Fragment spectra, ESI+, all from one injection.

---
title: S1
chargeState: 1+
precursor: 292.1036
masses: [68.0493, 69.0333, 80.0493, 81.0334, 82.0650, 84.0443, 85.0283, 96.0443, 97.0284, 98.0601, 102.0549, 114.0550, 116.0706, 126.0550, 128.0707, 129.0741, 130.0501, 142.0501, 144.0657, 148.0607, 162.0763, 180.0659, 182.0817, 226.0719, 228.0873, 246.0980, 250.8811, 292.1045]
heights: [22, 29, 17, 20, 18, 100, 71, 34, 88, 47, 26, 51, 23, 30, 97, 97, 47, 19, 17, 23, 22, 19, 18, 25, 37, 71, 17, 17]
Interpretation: The ion is C11H18NO8+. Eluted at 50 s.
Peaks: 68.0493 C4H6N+; 69.0333 C4H5O+; 80.0493 C5H6N+; 81.0334 C5H5O+; 82.0650 C5H8N+; 84.0443 C4H6NO+; 85.0283 C4H5O2+; 96.0443 C5H6NO+ loss of C6H12O7; 97.0284 C5H5O2+ loss of C6H13NO6; 98.0601 C5H8NO+ loss of C6H10O7; 102.0549 C4H8NO2+ loss of C7H10O6; 114.0550 C5H8NO2+ loss of C6H10O6; 116.0706 C5H10NO2+ loss of C6H8O6; 126.0550 C6H8NO2+ loss of C5H10O6; 128.0707 C6H10NO2+ loss of C5H8O6; 130.0501 C5H8NO3+ loss of C6H10O5; 142.0501 C6H8NO3+ loss of C5H10O5; 144.0657 C6H10NO3+ loss of C5H8O5; 148.0607 C5H10NO4+ loss of C6H8O4; 162.0763 C6H12NO4+ loss of C5H6O4; 180.0659 C9H10NO3+ loss of C2H8O5; 182.0817 C9H12NO3+ loss of C2H6O5; 228.0873 C10H14NO5+ loss of CH2O2 + H2O; 246.0980 C10H16NO6+ loss of CH2O2; 292.1045 precursor

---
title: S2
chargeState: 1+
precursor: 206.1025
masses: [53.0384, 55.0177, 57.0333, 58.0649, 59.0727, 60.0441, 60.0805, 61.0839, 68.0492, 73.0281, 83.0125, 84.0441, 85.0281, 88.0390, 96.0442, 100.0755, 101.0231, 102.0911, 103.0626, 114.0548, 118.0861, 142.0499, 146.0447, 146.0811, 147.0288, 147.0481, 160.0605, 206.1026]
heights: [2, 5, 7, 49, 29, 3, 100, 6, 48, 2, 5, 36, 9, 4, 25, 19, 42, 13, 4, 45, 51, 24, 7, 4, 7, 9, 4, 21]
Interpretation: The ion is C8H16NO5+. Eluted at 50 s.
Peaks: 55.0177 C3H3O+ loss of C5H13NO4; 57.0333 C3H5O+ loss of C5H11NO4; 58.0649 C3H8N+ loss of C5H8O5; 60.0805 C3H10N+ loss of C5H6O5; 68.0492 C4H6N+ loss of C4H10O5; 83.0125 C4H3O2+ loss of C4H13NO3; 84.0441 C4H6NO+ loss of C4H10O4; 85.0281 C4H5O2+ loss of C4H11NO3; 96.0442 C5H6NO+ loss of C3H10O4; 100.0755 C5H10NO+ loss of C3H6O4; 101.0231 C4H5O3+ loss of C4H11NO2; 102.0911 C5H12NO+ loss of C3H4O4; 114.0548 C5H8NO2+ loss of C3H8O3; 118.0861 C5H12NO2+ loss of C3H4O3; 142.0499 C6H8NO3+ loss of C2H8O2; 146.0447 C5H8NO4+ loss of C3H8O; 147.0288 C5H7O5+ loss of C3H9N; 160.0605 C6H10NO4+ loss of C2H6O; 206.1026 precursor

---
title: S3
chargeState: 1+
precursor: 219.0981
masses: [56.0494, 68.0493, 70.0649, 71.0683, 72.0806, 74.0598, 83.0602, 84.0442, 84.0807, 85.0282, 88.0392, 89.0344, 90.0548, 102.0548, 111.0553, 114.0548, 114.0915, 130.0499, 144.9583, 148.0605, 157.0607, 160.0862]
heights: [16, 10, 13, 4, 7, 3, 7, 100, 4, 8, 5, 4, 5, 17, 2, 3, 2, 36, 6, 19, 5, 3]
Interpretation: Ion C8H15N2O5+, likely [M+H]+ of C8H14N2O5; structure open. Likely class: Carboxylic acids and derivatives. Eluted at 51 s.
Chance of each structure for C8H14N2O5 [M+H]+: Alanine glutamate, CC(N)C(=O)NC(CCC(=O)O)C(=O)O, p=0.59; other, p=0.41
Peaks: 56.0494 C3H6N+ loss of C5H9NO5; 68.0493 C4H6N+ loss of C4H9NO5; 70.0649 C4H8N+ loss of C4H7NO5; 72.0806 C4H10N+ loss of C4H5NO5; 83.0602 C4H7N2+ loss of C4H8O5; 84.0442 C4H6NO+ loss of C4H9NO4; 85.0282 C4H5O2+ loss of C4H10N2O3; 88.0392 C3H6NO2+ loss of C5H9NO3; 90.0548 C3H8NO2+ loss of C5H7NO3; 102.0548 C4H8NO2+ loss of C4H7NO3; 130.0499 C5H8NO3+ loss of C3H7NO2; 148.0605 C5H10NO4+ loss of C3H5NO; 157.0607 C6H9N2O3+ loss of C2H6O2

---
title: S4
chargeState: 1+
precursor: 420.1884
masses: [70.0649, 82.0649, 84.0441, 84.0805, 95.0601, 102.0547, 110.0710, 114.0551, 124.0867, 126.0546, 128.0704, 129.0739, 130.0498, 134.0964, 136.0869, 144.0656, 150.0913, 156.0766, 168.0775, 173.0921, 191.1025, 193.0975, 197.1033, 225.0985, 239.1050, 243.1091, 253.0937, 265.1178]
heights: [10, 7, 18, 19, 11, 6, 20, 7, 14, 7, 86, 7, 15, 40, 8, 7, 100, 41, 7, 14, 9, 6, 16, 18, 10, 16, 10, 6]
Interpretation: Ion C19H26N5O6+, likely [M+H]+ of C19H25N5O6; structure open. Eluted at 51 s.
Peaks: 70.0649 C4H8N+; 82.0649 C5H8N+; 84.0441 C4H6NO+; 84.0805 C5H10N+; 95.0601 C5H7N2+; 102.0547 C4H8NO2+; 110.0710 C5H8N3+; 114.0551 C5H8NO2+; 124.0867 C6H10N3+; 126.0546 C6H8NO2+; 128.0704 C6H10NO2+; 130.0498 C5H8NO3+; 134.0964 C9H12N+; 136.0869 C7H10N3+; 144.0656 C6H10NO3+; 150.0913 C9H12NO+; 156.0766 C6H10N3O2+; 168.0775 C7H10N3O2+; 173.0921 C7H13N2O3+; 191.1025 C7H15N2O4+; 193.0975 C10H13N2O2+; 197.1033 C8H13N4O2+; 225.0985 C9H13N4O3+ loss of C10H13NO3; 243.1091 C9H15N4O4+ loss of C10H11NO2; 253.0937 C10H13N4O4+ loss of C9H13NO2; 265.1178 C13H17N2O4+ loss of C6H9N3O2

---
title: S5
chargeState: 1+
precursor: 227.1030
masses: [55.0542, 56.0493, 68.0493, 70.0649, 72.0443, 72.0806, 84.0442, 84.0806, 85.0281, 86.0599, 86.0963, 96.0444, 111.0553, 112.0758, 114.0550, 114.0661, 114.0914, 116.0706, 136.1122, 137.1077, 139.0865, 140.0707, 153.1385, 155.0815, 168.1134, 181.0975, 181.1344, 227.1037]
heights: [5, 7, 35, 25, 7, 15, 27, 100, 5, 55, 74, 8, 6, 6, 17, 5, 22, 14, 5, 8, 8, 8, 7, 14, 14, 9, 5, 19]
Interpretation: Ion C10H15N2O4+, likely [M+H]+ of C10H14N2O4; structure open. Likely class: Carboxylic acids and derivatives. Eluted at 54 s.
Peaks: 55.0542 C4H7+ loss of C6H8N2O4; 56.0493 C3H6N+ loss of C7H9NO4; 68.0493 C4H6N+ loss of C6H9NO4; 70.0649 C4H8N+ loss of C6H7NO4; 72.0443 C3H6NO+ loss of C7H9NO3; 72.0806 C4H10N+ loss of C6H5NO4; 84.0442 C4H6NO+ loss of C6H9NO3; 84.0806 C5H10N+ loss of C5H5NO4; 85.0281 C4H5O2+ loss of C6H10N2O2; 86.0599 C4H8NO+ loss of C6H7NO3; 86.0963 C5H12N+ loss of C5H3NO4; 96.0444 C5H6NO+ loss of C5H9NO3; 111.0553 C5H7N2O+ loss of C5H8O3; 112.0758 C6H10NO+ loss of C4H5NO3; 114.0550 C5H8NO2+ loss of C5H7NO2; 114.0914 C6H12NO+ loss of C4H3NO3; 116.0706 C5H10NO2+ loss of C5H5NO2; 136.1122 C9H14N+ loss of CHNO4; 137.1077 C8H13N2+ loss of C2H2O4; 139.0865 C7H11N2O+ loss of C3H4O3; 140.0707 C7H10NO2+ loss of C3H5NO2; 155.0815 C7H11N2O2+ loss of C3H4O2; 181.0975 C9H13N2O2+ loss of CH2O2; 227.1037 precursor

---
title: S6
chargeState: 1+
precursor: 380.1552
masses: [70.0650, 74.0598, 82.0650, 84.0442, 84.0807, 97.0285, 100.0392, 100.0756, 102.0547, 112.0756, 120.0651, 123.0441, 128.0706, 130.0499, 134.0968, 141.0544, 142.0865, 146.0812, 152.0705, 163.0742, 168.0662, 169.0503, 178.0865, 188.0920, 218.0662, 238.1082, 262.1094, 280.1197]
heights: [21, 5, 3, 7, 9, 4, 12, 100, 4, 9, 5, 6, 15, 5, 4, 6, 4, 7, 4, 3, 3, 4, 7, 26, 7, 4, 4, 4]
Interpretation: Ion formula probably C15H26NO10+. Eluted at 66 s.
Peaks: 70.0650 C4H8N+; 74.0598 C3H8NO+; 84.0442 C4H6NO+; 84.0807 C5H10N+; 97.0285 C5H5O2+; 100.0392 C4H6NO2+; 100.0756 C5H10NO+; 112.0756 C6H10NO+; 120.0651 C4H10NO3+; 123.0441 C7H7O2+; 128.0706 C6H10NO2+; 130.0499 C5H8NO3+; 134.0968 C9H12N+; 141.0544 C7H9O3+; 146.0812 C6H12NO3+; 169.0503 C8H9O4+; 178.0865 C10H12NO2+; 188.0920 C8H14NO4+ loss of C7H12O6; 218.0662 C8H12NO6+ loss of C7H14O4

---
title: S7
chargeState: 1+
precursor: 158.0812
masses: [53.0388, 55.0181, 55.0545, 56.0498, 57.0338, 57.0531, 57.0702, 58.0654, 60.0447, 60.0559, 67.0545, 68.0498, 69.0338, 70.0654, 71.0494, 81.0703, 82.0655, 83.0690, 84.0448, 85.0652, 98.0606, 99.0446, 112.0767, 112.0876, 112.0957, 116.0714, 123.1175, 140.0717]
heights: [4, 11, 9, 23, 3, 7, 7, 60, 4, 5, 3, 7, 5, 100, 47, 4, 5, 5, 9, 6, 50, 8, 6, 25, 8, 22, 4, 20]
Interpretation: Ion C7H12NO3+, likely [M+H]+ of C7H11NO3; structure open. Eluted at 66 s.
Peaks: 53.0388 C4H5+ loss of C3H7NO3; 55.0181 C3H3O+ loss of C4H9NO2; 55.0545 C4H7+ loss of C3H5NO3; 56.0498 C3H6N+ loss of C4H6O3; 57.0702 C4H9+ loss of C3H3NO3; 58.0654 C3H8N+ loss of C4H4O3; 60.0447 C2H6NO+ loss of C5H6O2; 68.0498 C4H6N+ loss of C3H6O3; 69.0338 C4H5O+ loss of C3H7NO2; 70.0654 C4H8N+ loss of C3H4O3; 71.0494 C4H7O+ loss of C3H5NO2; 81.0703 C6H9+ loss of CH3NO3; 82.0655 C5H8N+ loss of C2H4O3; 84.0448 C4H6NO+ loss of C3H6O2; 85.0652 C5H9O+ loss of C2H3NO2; 98.0606 C5H8NO+ loss of C2H4O2; 99.0446 C5H7O2+ loss of C2H5NO; 116.0714 C5H10NO2+ loss of C2H2O

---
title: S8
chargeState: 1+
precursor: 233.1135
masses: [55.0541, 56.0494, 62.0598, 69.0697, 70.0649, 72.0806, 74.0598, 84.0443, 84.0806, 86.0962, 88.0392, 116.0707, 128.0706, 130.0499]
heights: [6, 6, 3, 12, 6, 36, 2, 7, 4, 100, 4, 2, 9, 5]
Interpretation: Ion C9H17N2O5+, likely [M+H]+ of C9H16N2O5; structure open. Likely class: Carboxylic acids and derivatives. Eluted at 67 s.
Peaks: 55.0541 C4H7+ loss of C5H10N2O5; 56.0494 C3H6N+ loss of C6H11NO5; 69.0697 C5H9+ loss of C4H8N2O5; 70.0649 C4H8N+ loss of C5H9NO5; 72.0806 C4H10N+ loss of C5H7NO5; 84.0443 C4H6NO+ loss of C5H11NO4; 86.0962 C5H12N+ loss of C4H5NO5; 128.0706 C6H10NO2+ loss of C3H7NO3; 130.0499 C5H8NO3+ loss of C4H9NO2

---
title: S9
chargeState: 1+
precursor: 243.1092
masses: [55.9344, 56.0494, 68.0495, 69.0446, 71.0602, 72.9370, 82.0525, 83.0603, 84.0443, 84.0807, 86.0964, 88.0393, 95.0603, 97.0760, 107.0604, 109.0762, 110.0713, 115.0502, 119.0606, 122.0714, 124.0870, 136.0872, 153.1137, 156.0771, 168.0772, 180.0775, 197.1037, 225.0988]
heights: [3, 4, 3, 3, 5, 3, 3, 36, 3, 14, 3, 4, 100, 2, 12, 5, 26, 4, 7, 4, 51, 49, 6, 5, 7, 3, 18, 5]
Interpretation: The ion is C9H15N4O4+. Likely class: Carboxylic acids and derivatives. Eluted at 68 s.
Peaks: 71.0602 C3H7N2+ loss of C6H8N2O4; 83.0603 C4H7N2+ loss of C5H8N2O4; 84.0807 C5H10N+ loss of C4H5N3O4; 95.0603 C5H7N2+ loss of C4H8N2O4; 107.0604 C6H7N2+ loss of C3H8N2O4; 109.0762 C6H9N2+ loss of C3H6N2O4; 110.0713 C5H8N3+ loss of C4H7NO4; 119.0606 C7H7N2+ loss of C2H8N2O4; 124.0870 C6H10N3+ loss of C3H5NO4; 136.0872 C7H10N3+ loss of C2H5NO4; 153.1137 C7H13N4+ loss of C2H2O4; 156.0771 C6H10N3O2+ loss of C3H5NO2; 168.0772 C7H10N3O2+ loss of C2H5NO2; 197.1037 C8H13N4O2+ loss of CH2O2; 225.0988 C9H13N4O3+ loss of H2O

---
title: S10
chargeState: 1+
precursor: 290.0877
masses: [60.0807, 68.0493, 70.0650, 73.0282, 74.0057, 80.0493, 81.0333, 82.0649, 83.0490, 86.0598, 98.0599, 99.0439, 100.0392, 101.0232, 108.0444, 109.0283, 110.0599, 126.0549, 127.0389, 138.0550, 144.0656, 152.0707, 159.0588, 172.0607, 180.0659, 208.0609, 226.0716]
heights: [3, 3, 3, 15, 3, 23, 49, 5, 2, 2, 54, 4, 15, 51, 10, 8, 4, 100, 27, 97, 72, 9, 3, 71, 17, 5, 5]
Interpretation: The ion is C11H16NO8+. Likely class: Carboxylic acids and derivatives. Eluted at 68 s.
Peaks: 73.0282 C3H5O2+; 80.0493 C5H6N+; 81.0333 C5H5O+; 82.0649 C5H8N+; 98.0599 C5H8NO+ loss of C6H8O7; 99.0439 C5H7O2+ loss of C6H9NO6; 100.0392 C4H6NO2+ loss of C7H10O6; 101.0232 C4H5O3+ loss of C7H11NO5; 108.0444 C6H6NO+ loss of C5H10O7; 109.0283 C6H5O2+ loss of C5H11NO6; 110.0599 C6H8NO+ loss of C5H8O7; 126.0549 C6H8NO2+ loss of C5H8O6; 127.0389 C6H7O3+ loss of C5H9NO5; 138.0550 C7H8NO2+ loss of C4H8O6; 144.0656 C6H10NO3+ loss of C5H6O5; 152.0707 C8H10NO2+ loss of C3H6O6; 172.0607 C7H10NO4+ loss of C4H6O4; 180.0659 C9H10NO3+ loss of C2H6O5; 208.0609 C10H10NO4+ loss of CH6O4; 226.0716 C10H12NO5+ loss of CH2O2 + H2O

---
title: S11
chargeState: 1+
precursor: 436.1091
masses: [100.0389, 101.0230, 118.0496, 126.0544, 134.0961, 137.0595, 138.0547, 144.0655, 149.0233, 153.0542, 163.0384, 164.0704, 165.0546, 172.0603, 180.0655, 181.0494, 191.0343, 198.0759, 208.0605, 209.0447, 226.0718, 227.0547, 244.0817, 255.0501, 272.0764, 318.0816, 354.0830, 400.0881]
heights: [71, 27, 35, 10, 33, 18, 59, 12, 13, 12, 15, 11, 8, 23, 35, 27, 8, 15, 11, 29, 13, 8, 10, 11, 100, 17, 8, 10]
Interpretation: Level 4: C16H22NO13+. Eluted at 70 s.
Peaks: 101.0230 C4H5O3+; 137.0595 C8H9O2+; 149.0233 C8H5O3+; 153.0542 C8H9O3+; 163.0384 C9H7O3+; 164.0704 C9H10NO2+; 165.0546 C9H9O3+; 172.0603 C7H10NO4+; 180.0655 C9H10NO3+; 181.0494 C9H9O4+; 191.0343 C10H7O4+; 198.0759 C9H12NO4+; 208.0605 C10H10NO4+; 209.0447 C10H9O5+; 226.0718 C10H12NO5+; 227.0547 C10H11O6+; 244.0817 C10H14NO6+ loss of C6H8O7; 255.0501 C11H11O7+ loss of C5H11NO6; 272.0764 C11H14NO7+ loss of C5H8O6; 318.0816 C12H16NO9+ loss of C4H6O4; 354.0830 C15H16NO9+ loss of CH6O4; 400.0881 C16H18NO11+ loss of 2 H2O

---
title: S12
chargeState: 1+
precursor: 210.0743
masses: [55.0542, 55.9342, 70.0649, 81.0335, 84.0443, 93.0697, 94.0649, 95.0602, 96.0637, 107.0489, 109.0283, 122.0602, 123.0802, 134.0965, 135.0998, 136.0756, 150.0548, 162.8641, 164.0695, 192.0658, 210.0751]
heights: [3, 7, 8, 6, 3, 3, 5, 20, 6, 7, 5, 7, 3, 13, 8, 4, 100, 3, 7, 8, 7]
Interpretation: The ion is C8H13NNaO4+. This ion alone may not settle the call. Eluted at 70 s.
Peaks: 70.0649 C4H8N+ loss of C4H5NaO4; 81.0335 C5H5O+ loss of C3H8NNaO3; 94.0649 C6H8N+ loss of C2H5NaO4; 107.0489 C7H7O+ loss of CH6NNaO3; 109.0283 C6H5O2+ loss of C2H8NNaO2; 122.0602 C7H8NO+ loss of CH5NaO3; 136.0756 C8H10NO+ loss of H3NaO3; 150.0548 C8H8NO2+ loss of H5NaO2; 210.0751 precursor

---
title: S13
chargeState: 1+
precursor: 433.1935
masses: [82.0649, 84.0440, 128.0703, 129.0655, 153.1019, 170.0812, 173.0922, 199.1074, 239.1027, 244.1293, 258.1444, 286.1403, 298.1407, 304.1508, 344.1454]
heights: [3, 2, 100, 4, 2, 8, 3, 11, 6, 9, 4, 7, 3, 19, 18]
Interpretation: The ion is C17H29N4O9+. This ion alone may not settle the call. Eluted at 74 s.
Peaks: 128.0703 C6H10NO2+; 129.0655 C5H9N2O2+; 170.0812 C8H12NO3+; 199.1074 C9H15N2O3+; 239.1027 C11H15N2O4+ loss of C6H14N2O5; 244.1293 C10H18N3O4+ loss of C7H11NO5; 286.1403 C12H20N3O5+ loss of C5H9NO4; 304.1508 C12H22N3O6+ loss of C5H7NO3; 344.1454 C14H22N3O7+ loss of C3H7NO2

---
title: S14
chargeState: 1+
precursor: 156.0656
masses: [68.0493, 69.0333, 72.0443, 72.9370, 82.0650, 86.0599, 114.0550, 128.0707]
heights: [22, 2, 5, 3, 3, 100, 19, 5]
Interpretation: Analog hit: 5-aminolevulinic acid | NCC(=O)CCC(=O)O | [M+H-H2O]+ | delta +42.0106 | +C2H2O. That gives C7H10NO3+. Suggests an acetyl group added. The formula is firmer than the structure. Eluted at 75 s.
Peaks: 68.0493 C4H6N+ loss of C3H4O3; 69.0333 C4H5O+ loss of C3H5NO2; 72.0443 C3H6NO+ loss of C4H4O2; 86.0599 C4H8NO+ loss of C3H2O2; 114.0550 C5H8NO2+ loss of C2H2O; 128.0707 C6H10NO2+ loss of CO

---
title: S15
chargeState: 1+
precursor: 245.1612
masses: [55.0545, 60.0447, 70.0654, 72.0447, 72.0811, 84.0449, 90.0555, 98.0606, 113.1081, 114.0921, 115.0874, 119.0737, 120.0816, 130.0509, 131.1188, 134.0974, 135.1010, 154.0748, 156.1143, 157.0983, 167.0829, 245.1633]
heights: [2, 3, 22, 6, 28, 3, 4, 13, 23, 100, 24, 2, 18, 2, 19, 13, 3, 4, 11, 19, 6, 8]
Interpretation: The ion is C10H21N4O3+. This ion alone may not settle the call. Eluted at 77 s.
Peaks: 70.0654 C4H8N+ loss of C6H13N3O3; 72.0447 C3H6NO+ loss of C7H15N3O2; 72.0811 C4H10N+ loss of C6H11N3O3; 90.0555 C3H8NO2+ loss of C7H13N3O; 98.0606 C5H8NO+ loss of C5H13N3O2; 113.1081 C6H13N2+ loss of C4H8N2O3; 114.0921 C6H12NO+ loss of C4H9N3O2; 115.0874 C5H11N2O+ loss of C5H10N2O2; 120.0816 C8H10N+ loss of C2H11N3O3; 245.1633 precursor

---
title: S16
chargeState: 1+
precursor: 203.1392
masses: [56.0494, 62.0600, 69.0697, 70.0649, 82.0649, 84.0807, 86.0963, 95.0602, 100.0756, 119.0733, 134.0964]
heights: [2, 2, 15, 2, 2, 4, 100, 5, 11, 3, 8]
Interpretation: The ion is C9H19N2O3+. Likely class: Carboxylic acids and derivatives. Eluted at 80 s.
Peaks: 69.0697 C5H9+ loss of C4H10N2O3; 84.0807 C5H10N+ loss of C4H9NO3; 86.0963 C5H12N+ loss of C4H7NO3; 95.0602 C5H7N2+ loss of C4H12O3; 100.0756 C5H10NO+ loss of C4H9NO2

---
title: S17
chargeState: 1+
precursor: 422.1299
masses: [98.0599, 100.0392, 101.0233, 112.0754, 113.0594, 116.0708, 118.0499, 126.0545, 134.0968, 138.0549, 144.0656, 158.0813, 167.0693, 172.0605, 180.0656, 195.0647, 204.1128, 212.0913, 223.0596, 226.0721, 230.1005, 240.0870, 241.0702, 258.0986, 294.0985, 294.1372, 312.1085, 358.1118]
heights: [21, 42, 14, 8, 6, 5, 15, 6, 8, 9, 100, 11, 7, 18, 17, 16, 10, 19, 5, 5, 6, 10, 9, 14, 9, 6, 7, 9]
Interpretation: The ion is C16H24NO12+. Eluted at 80 s.
Peaks: 98.0599 C5H8NO+; 100.0392 C4H6NO2+; 101.0233 C4H5O3+; 112.0754 C6H10NO+; 113.0594 C6H9O2+; 116.0708 C5H10NO2+; 118.0499 C4H8NO3+; 126.0545 C6H8NO2+; 134.0968 C9H12N+; 138.0549 C7H8NO2+; 144.0656 C6H10NO3+; 158.0813 C7H12NO3+; 167.0693 C9H11O3+; 172.0605 C7H10NO4+; 180.0656 C9H10NO3+; 195.0647 C10H11O4+; 212.0913 C10H14NO4+; 223.0596 C11H11O5+ loss of C5H13NO7; 240.0870 C11H14NO5+ loss of C5H10O7; 241.0702 C11H13O6+ loss of C5H11NO6; 312.1085 C14H18NO7+ loss of C2H6O5; 358.1118 C15H20NO9+ loss of CH2O2 + H2O

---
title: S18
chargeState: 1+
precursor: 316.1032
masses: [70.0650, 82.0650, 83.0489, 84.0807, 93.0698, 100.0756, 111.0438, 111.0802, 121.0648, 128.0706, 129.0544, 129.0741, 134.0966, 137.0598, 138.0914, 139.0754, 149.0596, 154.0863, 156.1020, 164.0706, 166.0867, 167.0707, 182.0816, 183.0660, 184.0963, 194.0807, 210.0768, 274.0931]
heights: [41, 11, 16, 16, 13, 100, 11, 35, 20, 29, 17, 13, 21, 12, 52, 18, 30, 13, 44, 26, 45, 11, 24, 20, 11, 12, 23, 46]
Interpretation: The ion is C13H18NO8+. Eluted at 83 s.
Peaks: 70.0650 C4H8N+; 82.0650 C5H8N+; 83.0489 C5H7O+; 84.0807 C5H10N+; 93.0698 C7H9+; 100.0756 C5H10NO+; 111.0438 C6H7O2+; 111.0802 C7H11O+; 121.0648 C8H9O+ loss of C5H9NO7; 128.0706 C6H10NO2+ loss of C7H8O6; 129.0544 C6H9O3+ loss of C7H9NO5; 134.0966 C9H12N+ loss of C4H6O8; 137.0598 C8H9O2+ loss of C5H9NO6; 138.0914 C8H12NO+ loss of C5H6O7; 139.0754 C8H11O2+ loss of C5H7NO6; 149.0596 C9H9O2+ loss of C4H9NO6; 154.0863 C8H12NO2+ loss of C5H6O6; 156.1020 C8H14NO2+ loss of C5H4O6; 164.0706 C9H10NO2+ loss of C4H8O6; 166.0867 C9H12NO2+ loss of C4H6O6; 167.0707 C9H11O3+ loss of C4H7NO5; 182.0816 C9H12NO3+ loss of C4H6O5; 183.0660 C9H11O4+ loss of C4H7NO4; 184.0963 C9H14NO3+ loss of C4H4O5; 194.0807 C10H12NO3+ loss of C3H6O5; 210.0768 C10H12NO4+ loss of C3H6O4

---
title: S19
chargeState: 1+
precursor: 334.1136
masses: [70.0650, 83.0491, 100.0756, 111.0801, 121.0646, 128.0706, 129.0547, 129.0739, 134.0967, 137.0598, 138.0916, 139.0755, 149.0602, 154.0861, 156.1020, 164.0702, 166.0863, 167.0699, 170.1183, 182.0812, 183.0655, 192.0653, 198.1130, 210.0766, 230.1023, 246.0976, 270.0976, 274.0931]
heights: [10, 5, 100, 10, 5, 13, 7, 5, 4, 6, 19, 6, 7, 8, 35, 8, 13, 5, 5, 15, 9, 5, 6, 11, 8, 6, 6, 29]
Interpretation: The ion is C13H20NO9+. Eluted at 84 s.
Peaks: 70.0650 C4H8N+; 83.0491 C5H7O+; 100.0756 C5H10NO+; 111.0801 C7H11O+; 121.0646 C8H9O+; 128.0706 C6H10NO2+; 129.0547 C6H9O3+; 134.0967 C9H12N+; 137.0598 C8H9O2+ loss of C5H11NO7; 138.0916 C8H12NO+ loss of C5H8O8; 139.0755 C8H11O2+ loss of C5H9NO7; 149.0602 C9H9O2+ loss of C4H11NO7; 154.0861 C8H12NO2+ loss of C5H8O7; 156.1020 C8H14NO2+ loss of C5H6O7; 164.0702 C9H10NO2+ loss of C4H10O7; 166.0863 C9H12NO2+ loss of C4H8O7; 167.0699 C9H11O3+ loss of C4H9NO6; 170.1183 C9H16NO2+ loss of C4H4O7; 182.0812 C9H12NO3+ loss of C4H8O6; 183.0655 C9H11O4+ loss of C4H9NO5; 192.0653 C10H10NO3+ loss of C3H10O6; 198.1130 C10H16NO3+ loss of C3H4O6; 210.0766 C10H12NO4+ loss of C3H8O5; 230.1023 C10H16NO5+ loss of C3H4O4; 246.0976 C10H16NO6+ loss of C3H4O3; 270.0976 C12H16NO6+ loss of CH2O2 + H2O

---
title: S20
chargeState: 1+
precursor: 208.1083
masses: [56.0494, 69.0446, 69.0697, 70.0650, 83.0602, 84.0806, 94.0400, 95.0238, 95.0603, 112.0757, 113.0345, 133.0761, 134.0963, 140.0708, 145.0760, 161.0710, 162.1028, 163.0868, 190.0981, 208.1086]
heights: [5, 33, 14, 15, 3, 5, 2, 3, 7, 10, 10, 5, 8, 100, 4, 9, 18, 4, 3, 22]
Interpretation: Ion C10H14N3O2+, likely [M+H]+ of C10H13N3O2; structure open. Eluted at 85 s.
Chance of each structure for C10H13N3O2 [M+H]+: O=C(CC1CCCNC1=O)c1ncc[nH]1 (in silico), p=0.19; other, p=0.81
Peaks: 56.0494 C3H6N+ loss of C7H8N2O2; 69.0446 C3H5N2+ loss of C7H9NO2; 69.0697 C5H9+ loss of C5H5N3O2; 70.0650 C4H8N+ loss of C6H6N2O2; 84.0806 C5H10N+ loss of C5H4N2O2; 95.0603 C5H7N2+ loss of C5H7NO2; 112.0757 C6H10NO+ loss of C4H4N2O; 113.0345 C4H5N2O2+ loss of C6H9N; 133.0761 C8H9N2+ loss of C2H5NO2; 134.0963 C9H12N+ loss of CH2N2O2; 140.0708 C7H10NO2+ loss of C3H4N2; 161.0710 C9H9N2O+ loss of CH5NO; 162.1028 C9H12N3+ loss of CH2O2; 208.1086 precursor

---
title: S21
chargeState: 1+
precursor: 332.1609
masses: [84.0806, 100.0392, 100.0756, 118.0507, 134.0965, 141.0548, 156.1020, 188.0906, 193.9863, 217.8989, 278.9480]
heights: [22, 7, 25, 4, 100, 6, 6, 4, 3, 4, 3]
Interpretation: Ion formula probably C17H22N3O4+. Eluted at 85 s.
Peaks: 84.0806 C5H10N+; 100.0392 C4H6NO2+; 100.0756 C5H10NO+; 134.0965 C9H12N+ loss of C8H10N2O4; 141.0548 C7H9O3+ loss of C10H13N3O; 156.1020 C8H14NO2+ loss of C9H8N2O2; 188.0906 C8H14NO4+ loss of C9H8N2

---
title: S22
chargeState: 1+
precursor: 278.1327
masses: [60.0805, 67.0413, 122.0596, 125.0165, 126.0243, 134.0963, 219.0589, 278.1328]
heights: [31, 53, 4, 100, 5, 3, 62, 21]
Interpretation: The ion is best explained as C14H20N3OS+. Eluted at 86 s.
Peaks: 60.0805 C3H10N+; 125.0165 C5H5N2S+ loss of C9H15NO; 219.0589 C11H11N2OS+ loss of C3H9N; 278.1328 precursor

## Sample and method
Source: Amycolatopsis japonicum
Instrument: Orbitrap ID-X
Preparation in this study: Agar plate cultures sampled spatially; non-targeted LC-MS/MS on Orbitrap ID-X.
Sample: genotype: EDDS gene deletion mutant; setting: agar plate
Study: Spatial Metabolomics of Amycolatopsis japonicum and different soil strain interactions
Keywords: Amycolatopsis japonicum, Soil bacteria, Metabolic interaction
